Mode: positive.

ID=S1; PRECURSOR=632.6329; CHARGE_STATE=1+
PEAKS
[252.2688, 12%] = C17H34N+; [264.2685, 100%] = C18H34N+; [282.2792, 20%] = C18H36NO+; [368.3893, 2%]
Annotation: Head-group and chain ions give ceramide: Cer 18:1;O2/24:0, C42H83NO3, [M+H-H2O]+. Retention time: 1519 s.

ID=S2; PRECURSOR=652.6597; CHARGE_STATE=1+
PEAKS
[266.2845, 16%] = C18H36N+; [284.2952, 35%] = C18H38NO+; [302.3058, 9%] = C18H40NO2+; [368.3891, 16%] = C24H50NO+; [616.6400, 7%] = C42H82NO+ (2 H2O lost); [634.6497, 100%] = C42H84NO2+ (H2O lost)
Annotation: C42H85NO3, seen as [M+H]+: Cer 42:0;O2. Retention time: 1526 s.

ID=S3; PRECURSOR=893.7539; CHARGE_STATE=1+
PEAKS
[321.2384, 15%] = C15H33N2O5+; [555.5834, 20%] = C35H75N2O2+; [565.4700, 98%]; [566.5679, 16%] = C40H72N+; [579.4611, 28%] = C35H63O6+; [580.9934, 21%]; [584.0338, 18%]; [589.5957, 15%];
[592.4825, 21%] = C35H64N2O5+•; [597.5404, 26%]; [609.4294, 44%]; [611.5093, 41%]; [612.6567, 26%]; [614.6146, 19%]; [615.2280, 20%]; [617.5620, 19%] = C39H73N2O3+;
[637.5383, 67%]; [639.4922, 82%] = C36H67N2O7+; [640.7344, 32%]; [643.4918, 100%] = C35H67N2O8+; [644.5237, 35%]; [694.8206, 14%]; [751.7476, 21%] = C51H95N2O+; [809.6010, 15%];
[811.7015, 36%] = C49H95O8+ (C4H6N2 lost); [826.4058, 20%]; [833.3507, 62%]; [834.5728, 60%]; [835.4653, 16%]; [847.7607, 25%]; [850.7487, 35%] = C52H100NO7+ (HNCO lost); [857.7596, 25%];
[858.6348, 35%]; [875.2072, 34%]; [876.2139, 24%]; [885.5697, 27%]
Annotation: Ion formula C53H101N2O8+; adduct and structure open. This ion alone may not settle the call. Retention time: 1534 s.

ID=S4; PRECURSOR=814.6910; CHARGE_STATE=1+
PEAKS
[91.0540, 10%] = C7H7+; [93.0697, 15%] = C7H9+; [95.0854, 33%] = C7H11+; [97.1010, 12%] = C7H13+; [105.0697, 9%] = C8H9+; [107.0855, 13%] = C8H11+; [109.1011, 26%] = C8H13+; [119.0855, 13%] = C9H11+;
[121.1012, 43%] = C9H13+; [123.1168, 18%] = C9H15+; [131.0857, 10%] = C10H11+; [133.1011, 13%] = C10H13+; [135.1169, 38%] = C10H15+; [137.1326, 12%] = C10H17+; [147.1170, 9%] = C11H15+; [149.1325, 17%] = C11H17+;
[184.0734, 60%]; [191.1799, 10%] = C14H23+; [203.1797, 17%] = C15H23+; [209.1901, 10%] = C14H25O+; [215.1796, 9%] = C16H23+; [219.2108, 15%] = C16H27+; [233.1903, 17%] = C16H25O+; [237.2214, 30%] = C16H29O+;
[257.2113, 12%] = C15H29O3+; [283.2268, 11%] = C17H31O3+; [285.2425, 12%] = C17H33O3+; [311.2581, 30%] = C19H35O3+; [493.4257, 68%] = C31H57O4+; [517.4249, 11%] = C33H57O4+; [519.4417, 11%] = C33H59O4+; [543.4406, 63%] = C35H59O4+;
[545.4559, 27%] = C35H61O4+; [547.4724, 100%] = C35H63O4+; [569.4568, 9%] = C37H61O4+; [571.4719, 18%] = C37H63O4+
Annotation: Lipid: TG 48:5 (C51H88O6, [M+NH4]+). Retention time: 1550 s.

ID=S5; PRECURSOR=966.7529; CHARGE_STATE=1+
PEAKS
[91.0540, 33%] = C7H7+; [93.0697, 28%] = C7H9+; [95.0853, 30%] = C7H11+; [97.1010, 10%] = C7H13+; [105.0698, 25%] = C8H9+; [107.0854, 20%] = C8H11+; [109.1011, 16%] = C8H13+; [117.0699, 22%] = C9H9+;
[119.0855, 28%] = C9H11+; [121.1012, 38%] = C9H13+; [123.1169, 10%] = C9H15+; [129.0699, 14%] = C10H9+; [131.0856, 36%] = C10H11+; [133.1012, 19%] = C10H13+; [135.1169, 26%] = C10H15+; [137.1325, 7%] = C10H17+;
[143.0857, 16%] = C11H11+; [145.1014, 25%] = C11H13+; [147.1169, 11%] = C11H15+; [149.1326, 13%] = C11H17+; [157.1013, 14%] = C12H13+; [159.1168, 18%] = C12H15+; [161.1326, 12%] = C12H17+; [169.1012, 10%] = C13H13+;
[171.1169, 13%] = C13H15+; [173.1326, 12%] = C13H17+; [185.1327, 12%] = C14H17+; [199.1480, 8%] = C15H19+; [201.1639, 13%] = C15H21+; [219.2105, 8%] = C16H27+; [227.1795, 7%] = C17H23+; [237.2215, 16%] = C16H29O+;
[293.2256, 7%] = C22H29+; [311.2583, 18%] = C19H35O3+; [621.4876, 100%] = C41H65O4+; [695.5034, 12%] = C47H67O4+
Annotation: Lipid: TG 60:13 (C63H96O6, [M+NH4]+). Retention time: 1554 s.

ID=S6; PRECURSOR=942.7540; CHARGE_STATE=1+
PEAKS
[91.0540, 57%] = C7H7+; [93.0697, 40%] = C7H9+; [95.0853, 52%] = C7H11+; [97.1010, 15%] = C7H13+; [105.0698, 46%] = C8H9+; [107.0854, 35%] = C8H11+; [109.1011, 30%] = C8H13+; [117.0699, 39%] = C9H9+;
[119.0855, 60%] = C9H11+; [121.1012, 57%] = C9H13+; [123.1167, 18%] = C9H15+; [129.0700, 18%] = C10H9+; [131.0857, 52%] = C10H11+; [133.1012, 52%] = C10H13+; [135.1170, 45%] = C10H15+; [137.1326, 13%] = C10H17+;
[143.0856, 19%] = C11H11+; [145.1013, 34%] = C11H13+; [147.1170, 29%] = C11H15+; [149.1326, 19%] = C11H17+; [157.1013, 22%] = C12H13+; [159.1168, 22%] = C12H15+; [161.1326, 21%] = C12H17+; [171.1169, 28%] = C13H15+;
[173.1325, 19%] = C13H17+; [175.1483, 16%] = C13H19+; [185.1324, 20%] = C14H17+; [199.1484, 14%] = C15H19+; [201.1640, 20%] = C15H21+; [203.1796, 65%] = C15H23+; [237.2214, 27%] = C16H29O+; [269.2262, 24%] = C20H29+;
[311.2584, 100%] = C19H35O3+; [385.2739, 13%] = C25H37O3+; [597.4882, 73%] = C39H65O4+; [621.4879, 86%] = C41H65O4+
Annotation: triacylglycerol; TG 58:11; C61H96O6; [M+NH4]+. Retention time: 1565 s.

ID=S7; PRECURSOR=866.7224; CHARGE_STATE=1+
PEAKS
[91.0540, 6%] = C7H7+; [93.0697, 7%] = C7H9+; [95.0853, 18%] = C7H11+; [97.1010, 7%] = C7H13+; [105.0698, 5%] = C8H9+; [107.0855, 7%] = C8H11+; [109.1011, 14%] = C8H13+; [111.1167, 5%] = C8H15+;
[117.0700, 5%] = C9H9+; [119.0855, 7%] = C9H11+; [121.1012, 15%] = C9H13+; [123.1168, 9%] = C9H15+; [131.0856, 8%] = C10H11+; [133.1012, 6%] = C10H13+; [135.1169, 12%] = C10H15+; [137.1326, 6%] = C10H17+;
[145.1014, 6%] = C11H13+; [147.1170, 4%] = C11H15+; [149.1326, 6%] = C11H17+; [157.1013, 4%]; [159.1169, 5%] = C12H15+; [161.1324, 4%]; [171.1169, 4%]; [173.1326, 4%];
[201.1640, 5%] = C15H21+; [211.2057, 10%] = C14H27O+; [219.2109, 6%] = C16H27+; [227.1798, 3%]; [237.2215, 12%] = C16H29O+; [285.2424, 7%] = C17H33O3+; [293.2268, 5%] = C22H29+; [311.2586, 8%] = C19H35O3+;
[519.4392, 4%] = C33H59O4+; [521.4565, 100%] = C33H61O4+; [595.4728, 20%] = C39H63O4+; [621.4877, 19%] = C41H65O4+
Annotation: [M+NH4]+ of TG 52:7, C55H92O6 (rule-based lipid annotation). Retention time: 1567 s.

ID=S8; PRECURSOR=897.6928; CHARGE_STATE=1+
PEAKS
[91.0538, 1%]; [93.0696, 1%]; [95.0854, 1%] = C7H11+; [97.1012, 1%]; [107.0859, 1%]; [109.1011, 1%] = C8H13+; [121.1012, 2%] = C9H13+; [123.1169, 1%];
[135.1169, 1%] = C10H15+; [149.1326, 1%]; [219.2108, 1%] = C16H27+; [237.2215, 2%] = C16H29O+; [311.2589, 1%] = C19H35O3+; [351.2297, 7%] = C22H32NaO2+; [545.4532, 1%]; [547.4725, 15%] = C35H63O4+;
[548.4771, 1%]; [567.4362, 1%]; [569.4544, 13%]; [570.4559, 1%]; [593.4552, 2%]; [595.4740, 1%]; [615.4381, 3%]; [617.4529, 1%] = C39H62NaO4+;
[619.4727, 1%]; [621.4877, 9%]; [643.4702, 20%]; [644.4747, 1%]; [647.5082, 1%]; [649.5192, 1%]; [669.4890, 1%]; [671.5015, 3%];
[897.6935, 100%] = precursor
Annotation: Likely formula C57H94O6 ([M+Na]+, ion C57H94NaO6+). Retention time: 1572 s.

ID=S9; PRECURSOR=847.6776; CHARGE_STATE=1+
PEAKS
[327.2968, 6%]; [521.4567, 10%] = C33H61O4+; [541.4337, 9%]; [543.4535, 100%] = C37H60NaO+; [544.5468, 6%]; [565.4460, 26%]; [567.4614, 16%]; [569.5031, 18%];
[571.5102, 7%] = C38H67O3+; [575.5579, 3%]; [591.4656, 13%]; [593.4932, 92%]; [594.4692, 7%]; [595.4787, 19%]; [597.5052, 37%] = C34H70NaO6+; [598.6382, 3%];
[619.4684, 73%] = C39H64NaO4+; [620.4658, 7%]; [621.5167, 18%]; [647.5560, 12%] = C39H76NaO5+
Annotation: Ion formula probably C53H92NaO6+. Retention time: 1583 s.

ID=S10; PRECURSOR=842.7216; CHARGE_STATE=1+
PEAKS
[91.0540, 9%] = C7H7+; [93.0698, 9%] = C7H9+; [95.0853, 27%] = C7H11+; [97.1010, 12%] = C7H13+; [105.0696, 8%] = C8H9+; [107.0854, 11%] = C8H11+; [109.1011, 20%] = C8H13+; [119.0856, 15%] = C9H11+;
[121.1012, 25%] = C9H13+; [123.1168, 13%] = C9H15+; [131.0855, 8%] = C10H11+; [133.1013, 15%] = C10H13+; [135.1169, 21%] = C10H15+; [137.1327, 9%] = C10H17+; [145.1011, 7%] = C11H13+; [147.1168, 7%] = C11H15+;
[149.1326, 10%] = C11H17+; [161.1326, 7%] = C12H17+; [189.1639, 7%] = C14H21+; [203.1795, 23%] = C15H23+; [211.2058, 9%] = C14H27O+; [219.2112, 9%] = C16H27+; [237.2216, 18%] = C16H29O+; [265.2531, 7%] = C18H33O+;
[269.2261, 12%] = C20H29+; [285.2424, 23%] = C17H33O3+; [287.2368, 10%] = C20H31O+; [311.2583, 28%] = C19H35O3+; [521.4564, 100%] = C33H61O4+; [543.4410, 14%] = C35H59O4+; [545.4576, 9%] = C35H61O4+; [547.4722, 9%] = C35H63O4+;
[571.4725, 36%] = C37H63O4+; [573.4871, 19%] = C37H65O4+; [575.5031, 39%] = C37H67O4+; [597.4883, 15%] = C39H65O4+
Annotation: Level 3: TG 50:5 | C53H92O6 | [M+NH4]+. Retention time: 1585 s.

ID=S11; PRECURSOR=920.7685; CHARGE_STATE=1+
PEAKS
[311.2736, 8%] = C23H35+; [321.2420, 3%]; [339.3283, 5%]; [545.5173, 3%]; [547.4476, 51%]; [549.4563, 2%]; [571.5356, 2%]; [573.4652, 13%] = C40H61O2+;
[574.4438, 2%]; [575.4913, 5%]; [597.4835, 9%]; [599.4788, 42%]; [601.4995, 9%] = C42H65O2+; [621.4747, 6%]; [623.4651, 12%] = C40H63O5+; [625.5349, 5%];
[649.5043, 39%] = C42H67NO4+•; [651.6213, 3%]; [675.4976, 5%]; [677.4971, 3%]; [885.7398, 7%]; [903.7468, 100%] = C59H99O6+ (NH3 lost)
Annotation: Ion formula C59H102NO6+; adduct and structure open. Retention time: 1595 s.

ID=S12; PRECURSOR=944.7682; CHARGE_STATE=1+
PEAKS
[269.2499, 4%]; [287.1968, 2%]; [293.2737, 3%]; [311.2216, 8%] = C18H31O4+; [313.2324, 22%]; [367.3390, 2%]; [597.5206, 21%]; [599.4897, 100%] = C38H65NO4+•;
[601.5334, 5%] = C43H69O+; [621.5732, 12%]; [623.4928, 81%] = C40H65NO4+•; [625.5247, 5%]; [671.5331, 11%]; [673.5674, 4%]; [909.8081, 4%]; [926.9100, 3%];
[927.7750, 49%]
Annotation: Ion formula C61H102NO6+; adduct and structure open. Likely class: Glycerolipids. Retention time: 1598 s.

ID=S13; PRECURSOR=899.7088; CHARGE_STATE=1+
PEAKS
[93.0696, 1%] = C7H9+; [95.0854, 1%] = C7H11+; [97.1010, 1%] = C7H13+; [109.1011, 1%] = C8H13+; [121.1015, 1%] = C9H13+; [123.1167, 1%] = C9H15+; [135.1169, 1%] = C10H15+; [237.2218, 1%] = C16H29O+;
[239.2374, 1%]; [265.2529, 1%]; [351.2296, 8%] = C22H32NaO2+; [547.4709, 1%]; [549.4877, 14%]; [550.4922, 1%]; [569.4548, 1%]; [571.4701, 11%];
[572.4722, 1%]; [595.4724, 3%]; [617.4543, 5%]; [621.4880, 4%]; [623.5032, 4%]; [643.4702, 8%] = C41H64NaO4+; [644.4744, 1%]; [645.4854, 8%];
[646.4908, 1%]; [649.5184, 2%]; [671.5012, 5%] = C43H68NaO4+; [899.7086, 100%] = precursor
Annotation: Ion formula probably C57H96NaO6+. Retention time: 1603 s.

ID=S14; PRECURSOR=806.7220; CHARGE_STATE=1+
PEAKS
[95.0854, 19%] = C7H11+; [97.1011, 9%] = C7H13+; [109.1011, 13%] = C8H13+; [111.0805, 4%]; [111.1167, 6%] = C8H15+; [121.1012, 16%] = C9H13+; [123.1169, 12%] = C9H15+; [135.1170, 15%] = C10H15+;
[137.1326, 8%] = C10H17+; [149.1326, 7%] = C11H17+; [151.1483, 3%]; [211.2059, 8%] = C14H27O+; [219.2108, 9%] = C16H27+; [225.2214, 4%] = C15H29O+; [233.2263, 3%]; [237.2215, 14%] = C16H29O+;
[239.2372, 4%]; [251.2372, 6%] = C17H31O+; [265.2520, 3%]; [285.2424, 7%] = C17H33O3+; [299.2579, 4%] = C18H35O3+; [311.2583, 7%] = C19H35O3+; [313.2743, 4%]; [325.2745, 4%];
[495.4418, 4%] = C31H59O4+; [507.4409, 20%] = C32H59O4+; [509.4566, 15%] = C32H61O4+; [521.4567, 45%] = C33H61O4+; [533.4567, 25%] = C34H61O4+; [535.4721, 100%] = C34H63O4+; [547.4728, 28%] = C35H63O4+; [549.4881, 29%] = C35H65O4+;
[561.4881, 47%] = C36H65O4+; [563.5032, 16%] = C36H67O4+; [575.5045, 5%] = C37H67O4+; [589.5185, 4%] = C38H69O4+
Annotation: [M+NH4]+ of TG 47:2, C50H92O6 (rule-based lipid annotation). Only the total of carbons and double bonds is known. Retention time: 1610 s.

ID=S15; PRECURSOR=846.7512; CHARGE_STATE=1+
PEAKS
[93.0695, 3%]; [95.0853, 13%] = C7H11+; [97.1009, 9%] = C7H13+; [107.0854, 3%]; [109.1010, 8%] = C8H13+; [111.1167, 5%] = C8H15+; [121.1011, 13%] = C9H13+; [123.1168, 7%] = C9H15+;
[135.1168, 13%] = C10H15+; [137.1325, 5%] = C10H17+; [149.1324, 7%] = C11H17+; [163.1483, 3%]; [219.2106, 8%] = C16H27+; [237.2213, 20%] = C16H29O+; [247.2423, 3%]; [265.2523, 12%] = C18H33O+;
[311.2581, 4%] = C19H35O3+; [339.2891, 3%]; [547.4720, 64%] = C35H63O4+; [548.4750, 10%]; [575.5027, 100%] = C37H67O4+; [576.5060, 17%]; [603.5334, 4%] = C39H71O4+
Annotation: Lipid: TG 50:3 (C53H96O6, [M+NH4]+). Retention time: 1617 s.

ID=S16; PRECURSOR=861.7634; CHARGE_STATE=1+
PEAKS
[505.4656, 4%]; [521.4906, 6%] = C34H65O3+; [522.5508, 5%]; [531.4199, 8%]; [537.5020, 15%]; [538.4747, 16%]; [549.3361, 13%]; [550.4747, 11%];
[551.4659, 20%] = C34H63O5+; [560.4149, 6%]; [561.4309, 5%]; [562.5457, 6%]; [563.5822, 13%]; [564.6252, 11%]; [565.4624, 9%]; [566.6037, 7%];
[574.4874, 7%]; [575.5261, 8%] = C34H71O6+; [576.5092, 8%]; [578.8027, 6%]; [587.8560, 14%]; [589.4840, 35%] = C37H65O5+; [590.6042, 11%]; [591.5684, 6%] = C39H75O3+;
[592.6506, 5%]; [602.6490, 8%]; [604.5911, 6%]; [605.4838, 5%]; [607.5314, 4%]; [615.7498, 6%]; [616.5895, 8%] = C37H78NO5+; [735.7040, 6%] = C51H91O2+;
[802.4949, 4%]; [826.8577, 12%]; [843.8360, 17%]; [844.7369, 100%] = C53H98NO6+ (NH3 lost)
Annotation: Ion formula C53H101N2O6+; adduct and structure open. This ion alone may not settle the call. Retention time: 1622 s.

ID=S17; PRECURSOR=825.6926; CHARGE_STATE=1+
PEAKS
[95.0854, 1%] = C7H11+; [109.1011, 1%] = C8H13+; [121.1014, 1%] = C9H13+; [123.1170, 1%] = C9H15+; [135.1167, 1%] = C10H15+; [237.2214, 1%] = C16H29O+; [265.2529, 1%] = C18H33O+; [521.4571, 6%] = C33H61O4+;
[543.4388, 6%]; [547.4730, 5%] = C35H63O4+; [549.4880, 11%]; [569.4547, 6%] = C35H62NaO4+; [571.4703, 11%]; [575.5032, 5%]; [577.5211, 1%] = C37H69O4+; [597.4855, 5%] = C37H66NaO4+;
[599.5009, 1%]; [825.6942, 100%] = precursor
Annotation: Likely formula C51H94O6 ([M+Na]+, ion C51H94NaO6+). Likely class: Glycerolipids. Retention time: 1622 s.

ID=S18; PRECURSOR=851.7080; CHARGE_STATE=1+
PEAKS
[95.0853, 1%] = C7H11+; [97.1010, 1%] = C7H13+; [109.1012, 1%] = C8H13+; [121.1012, 1%] = C9H13+; [135.1170, 1%] = C10H15+; [237.2215, 1%] = C16H29O+; [265.2529, 1%] = C18H33O+; [547.4726, 7%] = C35H63O4+;
[548.4760, 1%]; [549.4876, 4%]; [569.4543, 9%]; [570.4567, 1%]; [571.4698, 4%]; [573.4875, 2%]; [575.5034, 12%]; [576.5046, 1%];
[595.4704, 2%] = C37H64NaO4+; [597.4852, 12%]; [598.4901, 1%]; [601.5195, 2%]; [603.5329, 1%]; [623.5004, 2%] = C39H68NaO4+; [625.5167, 1%]; [851.7090, 100%] = precursor
Annotation: Likely formula C53H96O6 ([M+Na]+, ion C53H96NaO6+). Likely class: Glycerolipids. Retention time: 1624 s.

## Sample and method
Source: Homo sapiens
Instrument: LTQ Orbitrap Velos
Sample metadata: method: positive ion mode lipidomics, LC-MS/MS; time: 24 h post infection; strain: Huh7 cell line; material: cultured cells (lipid extract); treatment: Zika virus infection
Data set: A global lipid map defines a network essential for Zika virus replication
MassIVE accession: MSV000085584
